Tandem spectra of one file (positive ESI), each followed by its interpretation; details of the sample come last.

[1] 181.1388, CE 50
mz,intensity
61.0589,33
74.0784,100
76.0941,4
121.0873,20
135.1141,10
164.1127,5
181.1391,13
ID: Unknown. tR 13.0 min.

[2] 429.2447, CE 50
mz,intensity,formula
56.0357,6,
70.0650,100,C4H8N+
84.0807,30,C5H10N+
87.9985,5,
94.8729,5,
127.0866,27,C6H11N2O+
129.1023,18,C6H13N2O+
155.0816,9,C7H11N2O2+
226.1536,7,
ID: Ion C18H33N6O6+, likely [M+H]+ of C18H32N6O6; structure open. tR 13.1 min.

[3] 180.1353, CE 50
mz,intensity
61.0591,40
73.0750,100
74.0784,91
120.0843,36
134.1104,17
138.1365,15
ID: Unknown. tR 13.1 min.

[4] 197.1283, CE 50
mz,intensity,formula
70.0651,70,C4H8N+ (loss of C6H9NO2)
71.8981,28,
84.0442,46,C4H6NO+ (loss of C6H11NO)
98.0601,100,C5H8NO+ (loss of C5H9NO)
197.1290,34,precursor
ID: Ion C10H17N2O2+, likely [M+H]+ of C10H16N2O2; structure open. tR 13.1 min.
Candidates for C10H16N2O2 [M+H]+, with the chance of each: Akodionine, CC(C)C1NC(=O)N2C(=O)CCCC12, p=0.28 | not listed, p=0.72

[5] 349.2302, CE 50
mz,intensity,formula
60.0554,32,
70.0649,86,C4H8N+
116.0705,26,C5H10NO2+
130.0975,12,C5H12N3O+
158.0929,8,C6H12N3O2+ (loss of C6H17N5O2)
175.1189,100,C6H15N4O2+ (loss of C6H14N4O2)
ID: Composition C12H29N8O4+; not identified further. Likely class: Carboxylic acids and derivatives. tR 13.0 min.

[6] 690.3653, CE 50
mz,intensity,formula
81.9468,33,
84.0809,100,C5H10N+
86.0961,57,C5H12N+
130.0862,38,C6H12NO2+
147.1129,50,C6H15N2O2+
262.1395,60,C10H20N3O5+
333.7067,34,
377.1683,38,
457.8578,39,
ID: Ion C29H52N7O12+, likely [M+H]+ of C29H51N7O12; structure open. tR 13.1 min.

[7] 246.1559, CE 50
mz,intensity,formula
84.0806,100,C5H10N+ (loss of C4H10N4O3)
129.1019,4,C6H13N2O+ (loss of C3H7N3O2)
ID: Ion C9H20N5O3+, likely [M+H]+ of C9H19N5O3; structure open. tR 13.1 min.

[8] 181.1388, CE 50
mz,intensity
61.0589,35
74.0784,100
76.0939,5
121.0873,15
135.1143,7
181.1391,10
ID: No confident match or formula. tR 13.1 min.

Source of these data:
Sample origin: Escherichia coli
Acquired on: Thermo Orbitrap Exploris 240
Sample metadata: strain: clinical isolate; time: 0 h; material: culture supernatant; dose: 4x MIC
Study: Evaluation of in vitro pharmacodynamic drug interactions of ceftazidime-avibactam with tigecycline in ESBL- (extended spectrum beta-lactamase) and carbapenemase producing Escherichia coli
